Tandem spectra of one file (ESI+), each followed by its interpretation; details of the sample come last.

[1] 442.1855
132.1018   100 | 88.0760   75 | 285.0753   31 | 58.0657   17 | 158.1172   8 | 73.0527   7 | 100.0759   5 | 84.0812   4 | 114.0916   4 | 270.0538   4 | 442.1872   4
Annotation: Ion C24H28NO7+, likely [M+H]+ of C24H27NO7; structure open. Retention time: 2.3 min.

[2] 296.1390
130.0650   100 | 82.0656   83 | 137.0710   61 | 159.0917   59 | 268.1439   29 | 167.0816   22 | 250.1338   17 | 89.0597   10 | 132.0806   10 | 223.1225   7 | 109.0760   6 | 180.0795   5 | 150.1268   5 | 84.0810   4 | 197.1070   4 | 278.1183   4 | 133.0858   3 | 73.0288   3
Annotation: Fragment formulas: 137.0710 C7H9N2O+, 130.0650 C9H8N+, 82.0656 C5H8N+. Ion C17H18N3O2+, likely [M+H]+ of C17H17N3O2; structure open. Retention time: 2.3 min.

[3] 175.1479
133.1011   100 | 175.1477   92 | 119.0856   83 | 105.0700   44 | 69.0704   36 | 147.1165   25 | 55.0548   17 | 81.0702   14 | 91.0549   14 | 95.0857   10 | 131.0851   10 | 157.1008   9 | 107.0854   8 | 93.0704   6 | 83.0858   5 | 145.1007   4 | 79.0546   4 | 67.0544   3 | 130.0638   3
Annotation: Assigned ions: 133.1011 C10H13+, 119.0856 C9H11+. Composition C13H19+; not identified further. Retention time: 2.3 min.
Chance of each structure for C13H20O [M+H-H2O]+: 2,5,5-trimethyl-1,3,6,7-tetrahydronaphthalen-2-ol, CC1(O)CC=C2C(=CCCC2(C)C)C1, p=12%; CC1=CC2=CC(O)CC(C)(C)C2CC1 (in silico), p=3%; something else, p=85%

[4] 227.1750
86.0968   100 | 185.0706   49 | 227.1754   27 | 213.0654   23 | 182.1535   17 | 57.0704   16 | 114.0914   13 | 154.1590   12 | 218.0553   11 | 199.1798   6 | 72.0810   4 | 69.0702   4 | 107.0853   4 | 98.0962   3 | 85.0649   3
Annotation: Ion C12H23N2O2+, likely [M+H]+ of C12H22N2O2; structure open. Class: Carboxylic acids and derivatives. Retention time: 2.4 min.
Chance of each structure for C12H22N2O2 [M+H]+: Cyclo(L-leucyl-leucyl), CC(C)CC1NC(=O)C(CC(C)C)NC1=O, p=28%; Cyclo-(Leu-Ile), CCC(C)C1N=C(O)C(CC(C)C)N=C1O, p=8%; cyclo(L-isoleucyl-isoleucyl), CCC(C)C1NC(=O)C(C(C)CC)NC1=O, p=5%; something else, p=59%

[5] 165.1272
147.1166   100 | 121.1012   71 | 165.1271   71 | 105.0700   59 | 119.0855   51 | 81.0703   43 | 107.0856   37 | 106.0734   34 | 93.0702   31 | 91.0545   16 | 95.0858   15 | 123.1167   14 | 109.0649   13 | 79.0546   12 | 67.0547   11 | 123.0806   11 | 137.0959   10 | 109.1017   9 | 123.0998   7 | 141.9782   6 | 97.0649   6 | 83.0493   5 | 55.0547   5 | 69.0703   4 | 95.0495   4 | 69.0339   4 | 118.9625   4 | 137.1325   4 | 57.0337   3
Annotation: Peaks explained: 147.1166 C11H15+, 121.1012 C9H13+, 119.0855 C9H11+, 105.0700 C8H9+. Composition C11H17O+; not identified further. Class: Organooxygen compounds. Retention time: 2.4 min.

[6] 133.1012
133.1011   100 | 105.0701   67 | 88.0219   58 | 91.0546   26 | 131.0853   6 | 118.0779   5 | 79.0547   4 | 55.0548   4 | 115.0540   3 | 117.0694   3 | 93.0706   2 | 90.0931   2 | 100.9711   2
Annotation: Composition C10H13+; not identified further. Class: Benzene and substituted derivatives. Retention time: 2.4 min.

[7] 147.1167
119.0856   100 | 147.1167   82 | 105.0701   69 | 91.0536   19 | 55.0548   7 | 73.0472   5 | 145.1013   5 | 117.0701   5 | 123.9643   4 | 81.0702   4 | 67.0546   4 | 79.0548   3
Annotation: Composition C11H15+; not identified further. Retention time: 2.4 min.

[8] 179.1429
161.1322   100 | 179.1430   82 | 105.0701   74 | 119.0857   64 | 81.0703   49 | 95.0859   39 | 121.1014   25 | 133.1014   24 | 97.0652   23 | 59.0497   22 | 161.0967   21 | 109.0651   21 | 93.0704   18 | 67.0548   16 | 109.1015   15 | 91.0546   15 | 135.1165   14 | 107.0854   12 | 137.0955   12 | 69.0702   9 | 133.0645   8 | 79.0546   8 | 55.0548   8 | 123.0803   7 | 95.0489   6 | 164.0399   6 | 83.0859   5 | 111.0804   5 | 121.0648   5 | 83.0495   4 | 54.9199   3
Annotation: Composition C12H19O+; not identified further. Retention time: 2.4 min.

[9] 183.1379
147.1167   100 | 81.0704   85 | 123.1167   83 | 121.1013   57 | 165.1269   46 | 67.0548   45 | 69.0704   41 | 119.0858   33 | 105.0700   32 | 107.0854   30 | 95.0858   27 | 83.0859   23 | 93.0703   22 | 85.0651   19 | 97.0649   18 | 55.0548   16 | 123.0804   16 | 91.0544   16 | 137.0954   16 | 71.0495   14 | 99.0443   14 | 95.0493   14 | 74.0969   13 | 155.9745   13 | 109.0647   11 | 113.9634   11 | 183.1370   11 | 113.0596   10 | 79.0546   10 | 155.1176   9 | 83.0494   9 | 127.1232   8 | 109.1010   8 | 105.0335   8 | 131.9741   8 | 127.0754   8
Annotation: Composition C11H19O2+; not identified further. Retention time: 2.4 min.

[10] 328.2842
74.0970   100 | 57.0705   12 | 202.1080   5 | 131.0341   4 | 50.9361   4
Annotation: Main product ions: 74.0970 C4H12N+, 57.0705 C4H9+. Composition C19H38NO3+; not identified further. Retention time: 2.4 min.

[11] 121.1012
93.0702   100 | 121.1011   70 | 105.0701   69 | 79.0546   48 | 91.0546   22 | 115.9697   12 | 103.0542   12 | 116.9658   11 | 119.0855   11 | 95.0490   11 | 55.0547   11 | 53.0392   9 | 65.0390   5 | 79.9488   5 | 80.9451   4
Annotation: Main product ions: 105.0701 C8H9+, 93.0702 C7H9+. Composition C9H13+; not identified further. Retention time: 2.4 min.

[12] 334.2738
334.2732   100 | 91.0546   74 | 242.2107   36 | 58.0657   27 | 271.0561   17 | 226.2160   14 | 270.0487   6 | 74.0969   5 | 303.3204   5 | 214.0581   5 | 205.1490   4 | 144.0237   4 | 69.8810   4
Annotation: Ion C21H36NO2+, likely [M]+ of C21H36NO2; structure open. Class: Benzene and substituted derivatives. Retention time: 2.4 min.
Chance of each structure for C21H36NO2 [M]+: C[N+](C)(CCCCCCCCCCCC(=O)O)Cc1ccccc1 (in silico), p=20%; something else, p=80%

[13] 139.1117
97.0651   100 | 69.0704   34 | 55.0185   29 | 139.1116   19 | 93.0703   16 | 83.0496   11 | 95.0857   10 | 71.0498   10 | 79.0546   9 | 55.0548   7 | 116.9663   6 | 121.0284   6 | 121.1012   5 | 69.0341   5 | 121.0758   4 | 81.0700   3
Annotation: Fragments: 97.0651 C6H9O+, 69.0704 C5H9+, 55.0185 C3H3O+. Composition C9H15O+; not identified further. Retention time: 2.4 min.
Chance of each structure for C9H14O [M+H]+: 2,4-Nonadienal, CCCCC=CC=CC=O, p=25%; something else, p=75%

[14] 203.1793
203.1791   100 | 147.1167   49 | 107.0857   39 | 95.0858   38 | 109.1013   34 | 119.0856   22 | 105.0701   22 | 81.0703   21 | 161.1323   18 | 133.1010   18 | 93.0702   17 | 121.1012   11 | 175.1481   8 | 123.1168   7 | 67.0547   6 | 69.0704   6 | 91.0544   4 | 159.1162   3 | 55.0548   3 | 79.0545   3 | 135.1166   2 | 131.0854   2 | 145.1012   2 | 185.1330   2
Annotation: Composition C15H23+; not identified further. Retention time: 2.5 min.

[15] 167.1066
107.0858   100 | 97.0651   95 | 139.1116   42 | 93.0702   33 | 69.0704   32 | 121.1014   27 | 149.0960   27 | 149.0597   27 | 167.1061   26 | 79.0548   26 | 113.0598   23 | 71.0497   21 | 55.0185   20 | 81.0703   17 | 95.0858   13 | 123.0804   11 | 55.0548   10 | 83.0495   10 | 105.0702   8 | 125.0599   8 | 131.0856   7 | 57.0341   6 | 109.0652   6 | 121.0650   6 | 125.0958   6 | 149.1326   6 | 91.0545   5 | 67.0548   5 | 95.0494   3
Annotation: Composition C10H15O2+; not identified further. Retention time: 2.5 min.

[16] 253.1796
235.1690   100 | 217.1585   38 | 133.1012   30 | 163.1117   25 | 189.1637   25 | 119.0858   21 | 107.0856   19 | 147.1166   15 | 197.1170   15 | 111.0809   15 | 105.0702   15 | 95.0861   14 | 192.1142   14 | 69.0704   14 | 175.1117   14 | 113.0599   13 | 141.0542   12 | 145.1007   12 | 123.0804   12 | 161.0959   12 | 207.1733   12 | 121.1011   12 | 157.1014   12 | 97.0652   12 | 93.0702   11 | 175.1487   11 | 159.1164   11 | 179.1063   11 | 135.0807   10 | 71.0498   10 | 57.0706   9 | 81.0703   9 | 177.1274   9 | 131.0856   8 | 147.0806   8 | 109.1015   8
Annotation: Composition C15H25O3+; not identified further. Retention time: 2.5 min.

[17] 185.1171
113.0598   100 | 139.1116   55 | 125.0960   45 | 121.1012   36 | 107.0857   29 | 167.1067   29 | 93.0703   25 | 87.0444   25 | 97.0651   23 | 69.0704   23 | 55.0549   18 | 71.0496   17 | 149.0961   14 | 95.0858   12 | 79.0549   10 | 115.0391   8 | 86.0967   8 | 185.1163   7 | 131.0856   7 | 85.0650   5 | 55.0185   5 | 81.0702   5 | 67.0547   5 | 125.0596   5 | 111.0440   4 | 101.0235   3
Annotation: Composition C10H17O3+; not identified further. Retention time: 2.5 min.

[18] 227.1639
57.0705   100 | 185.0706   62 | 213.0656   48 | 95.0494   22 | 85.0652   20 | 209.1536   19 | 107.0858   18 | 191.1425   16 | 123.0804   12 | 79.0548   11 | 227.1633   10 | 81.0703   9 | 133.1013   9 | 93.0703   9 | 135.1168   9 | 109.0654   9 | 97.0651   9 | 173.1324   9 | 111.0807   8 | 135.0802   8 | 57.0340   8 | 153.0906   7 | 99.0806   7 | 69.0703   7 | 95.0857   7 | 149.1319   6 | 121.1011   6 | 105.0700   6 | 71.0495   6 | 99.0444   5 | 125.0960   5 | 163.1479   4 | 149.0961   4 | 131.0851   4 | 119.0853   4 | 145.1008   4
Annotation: Peaks explained: 209.1536 C13H21O2+, 95.0494 C6H7O+, 85.0652 C5H9O+, 57.0705 C4H9+. Composition C13H23O3+; not identified further. Retention time: 2.5 min.

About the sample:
Source: Streptomyces sp.
Instrument: Q Exactive HF
Study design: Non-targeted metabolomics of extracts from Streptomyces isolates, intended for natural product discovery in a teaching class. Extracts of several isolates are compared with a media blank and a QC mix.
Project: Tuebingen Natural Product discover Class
